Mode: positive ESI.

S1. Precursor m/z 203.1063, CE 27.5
- s, 25-100%: 105.0702 [C8H9+ loss of C5H6O2], 161.0959 [C11H13O+ loss of C2H2O]
- m, 5-25%: 81.0704 [C6H9+], 91.0547 [C7H7+], 93.0703 [C7H9+], 95.0859 [C7H11+], 107.0858 [C8H11+ loss of C5H4O2], 109.1015, 119.0857 [C9H11+ loss of C4H4O2], 121.0648 [C8H9O+ loss of C5H6O], 128.0620 [C10H8+•], 133.1011 [C10H13+ loss of C3H2O2], 143.0854 [C11H11+ loss of C2H4O2], 146.0725, 147.1168 [C11H15+ loss of C2O2], 161.1322
- w, 0-5%: 67.0549, 121.1013, 126.0550, 145.0647
-> The ion is C13H15O2+.

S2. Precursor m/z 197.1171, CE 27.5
- s, 25-100%: 57.0707 [C4H9+], 81.0341 [C5H5O+], 81.0704 [C6H9+], 105.0702 [C8H9+ loss of C3H8O3], 133.1012 [C10H13+ loss of CH2O2 + H2O], 141.0545 [C7H9O3+ loss of C4H8], 151.1116 [C10H15O+ loss of CH2O2], 179.1066 [C11H15O2+ loss of H2O], 197.1171 [C11H17O3+ precursor]
- m, 5-25%: 53.0394 [C4H5+], 55.0550 [C4H7+], 67.0549 [C5H7+], 71.0135 [C3H3O2+], 79.0549 [C6H7+], 85.0654 [C5H9O+], 91.0547 [C7H7+], 93.0704 [C7H9+], 95.0496 [C6H7O+], 95.0861 [C7H11+], 97.0651 [C6H9O+], 107.0858 [C8H11+ loss of C3H6O3], 109.0651 [C7H9O+ loss of C4H8O2], 125.0597 [C7H9O2+ loss of C4H8O], 135.1168 [C10H15+ loss of CH2O3], 137.0598 [C8H9O2+ loss of C3H8O], 150.9688, 161.0961 [C11H13O+ loss of 2 H2O], 173.9845
-> Level 3: related to the [M+H-H2O]+ ion of 5-(6-Methyl-6-hydroxyheptyl)furan-2(5H)-one, CC(C)(O)CCCCCC1C=CC(=O)O1, with +O -CH2 (+1.9793 Da). Ion formula C11H17O3+. The formula is firmer than the structure.

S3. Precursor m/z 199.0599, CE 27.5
- s, 25-100%: 95.0496 [C6H7O+], 140.0466 [C7H8O3+•]
- m, 5-25%: 123.0442 [C7H7O2+ loss of C2H4O3], 125.0234 [C6H5O3+ loss of C3H6O2], 155.0701 [C8H11O3+ loss of CO2], 181.0494 [C9H9O4+ loss of H2O]
- w, 0-5%: 53.0394 [C4H5+], 65.0394 [C5H5+], 67.0550 [C5H7+], 111.0443 [C6H7O2+ loss of C3H4O3], 116.9722
-> Syringic acid, C9H10O5, [M+H]+, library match (level 2). SMILES COc1cc(C(=O)O)cc(OC)c1O Regioisomers cannot be ruled out by MS2. (Benzenoids > Benzene and substituted derivatives).

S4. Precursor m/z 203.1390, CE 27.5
- s, 25-100%: 86.0970 [C5H12N+]
- m, 5-25%: 56.9656, 70.0659 [C4H8N+]
- w, 0-5%: 60.0451, 97.0288, 98.9756, 119.0192, 157.0760, 161.0295
-> Likely formula C9H18N2O3 ([M+H]+, ion C9H19N2O3+). Class: Carboxylic acids and derivatives.
Chance of each structure for C9H18N2O3 [M+H]+: Ala-Ile, CCC(C)C(NC(=O)C(C)N)C(=O)O, p=22%; Ala-Leu, CC(C)CC(NC(=O)C(C)N)C(=O)O, p=4%; something else, p=74%

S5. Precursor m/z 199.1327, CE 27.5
- s, 25-100%: 111.0443 [C6H7O2+ loss of C5H12O], 125.0598 [C7H9O2+ loss of C4H10O], 181.1221 [C11H17O2+ loss of H2O]
- m, 5-25%: 55.0550 [C4H7+], 57.0707 [C4H9+], 74.0971, 81.0704 [C6H9+], 83.0497 [C5H7O+], 85.0653 [C5H9O+], 93.0704 [C7H9+], 95.0860 [C7H11+], 97.0653 [C6H9O+], 105.0702 [C8H9+ loss of C3H10O3], 107.0858 [C8H11+ loss of C3H8O3], 116.9721, 135.0805 [C9H11O+ loss of C2H8O2], 135.1168 [C10H15+ loss of CH2O2 + H2O], 142.0775, 143.0855, 145.1009 [C11H13+ loss of 3 H2O], 157.1011, 163.1117 [C11H15O+ loss of 2 H2O]
- w, 0-5%: 67.0549 [C5H7+], 69.0707 [C5H9+], 109.0650 [C7H9O+ loss of C4H10O2], 109.1013 [C8H13+ loss of C3H6O3], 139.0754, 153.1271 [C10H17O+ loss of CH2O2]
-> The ion is C11H19O3+.

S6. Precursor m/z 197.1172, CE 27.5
- s, 25-100%: 93.0704 [C7H9+], 105.0703 [C8H9+ loss of C3H8O3], 107.0859 [C8H11+ loss of C3H6O3], 133.1012 [C10H13+ loss of CH2O2 + H2O], 135.1168 [C10H15+ loss of CH2O3], 161.0960 [C11H13O+ loss of 2 H2O], 179.1066 [C11H15O2+ loss of H2O], 197.1172 [C11H17O3+ precursor]
- m, 5-25%: 67.0550, 79.0549 [C6H7+], 81.0705 [C6H9+], 91.0547 [C7H7+], 95.0496 [C6H7O+], 109.0652 [C7H9O+ loss of C4H8O2], 109.1015 [C8H13+ loss of C3H4O3], 119.0858 [C9H11+ loss of C2H6O3], 121.0650 [C8H9O+ loss of C3H8O2], 137.0960 [C9H13O+ loss of C2H4O2], 151.1117 [C10H15O+ loss of CH2O2]
- w, 0-5%: 59.0499, 123.0442 [C7H7O2+ loss of C4H10O], 123.1170 [C9H15+ loss of C2H2O3], 131.0853 [C10H11+ loss of CH6O3], 137.0596 [C8H9O2+ loss of C3H8O]
-> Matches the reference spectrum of Loliolide. Formula C11H16O3, ion [M+H]+, structure CC1(C)CC(O)CC2(C)OC(=O)C=C12. Isomers are not excluded. (Organoheterocyclic compounds > Benzofurans).

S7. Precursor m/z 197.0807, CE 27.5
- s, 25-100%: 105.0338 [C7H5O+ loss of C3H8O3], 107.0858 [C8H11+ loss of C2H2O4], 133.1011, 179.1065
- m, 5-25%: 79.0548 [C6H7+], 91.0547 [C7H7+], 93.0704 [C7H9+], 95.0495 [C6H7O+], 105.0702 [C8H9+ loss of C2H4O4], 132.9583, 135.1167, 150.9688, 161.0960, 173.9848
- w, 0-5%: 53.0394 [C4H5+], 70.9585, 72.9378, 81.0704, 109.0652, 109.1014, 111.9847, 113.0825, 119.0857, 123.0440 [C7H7O2+ loss of C3H6O2], 137.0596, 137.0960, 155.9740, 179.0713 [C10H11O3+ loss of H2O]
-> Likely formula C10H12O4 ([M+H]+, ion C10H13O4+). Class: Benzene and substituted derivatives.
Chance of each structure for C10H12O4 [M+H]+: 2,3-dihydroxypropyl benzoate, O=C(OCC(O)CO)c1ccccc1, p=22%; something else, p=78%

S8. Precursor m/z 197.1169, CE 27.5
- s, 25-100%: 95.0496 [C6H7O+], 105.0338, 105.0702 [C8H9+ loss of C3H8O3], 107.0858 [C8H11+ loss of C3H6O3], 133.1011 [C10H13+ loss of CH2O2 + H2O], 135.1167 [C10H15+ loss of CH2O3], 161.0960 [C11H13O+ loss of 2 H2O], 179.1064 [C11H15O2+ loss of H2O], 197.1171 [C11H17O3+ precursor]
- m, 5-25%: 67.0550, 70.9585, 79.0549 [C6H7+], 81.0705 [C6H9+], 91.0546 [C7H7+], 93.0703 [C7H9+], 109.0652 [C7H9O+ loss of C4H8O2], 109.1014 [C8H13+ loss of C3H4O3], 111.9846, 113.0824, 119.0856 [C9H11+ loss of C2H6O3], 121.0649 [C8H9O+ loss of C3H8O2], 123.0443 [C7H7O2+ loss of C4H10O], 132.9582, 137.0596 [C8H9O2+ loss of C3H8O], 150.9687, 151.1116 [C10H15O+ loss of CH2O2], 155.9741, 173.9846
-> [M+H]+ of C11H16O3. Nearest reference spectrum Loliolide, CC1(C)CC(O)CC2(C)OC(=O)C=C12; the fit is partial, so an isomer is as likely. Belongs to Benzofurans.

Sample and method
Study organism: Cyperus rotundus
Instrument: Q Exactive
Data set: Reference metabolome of Cyperus rotundus, several tissues, redundant spectra removed
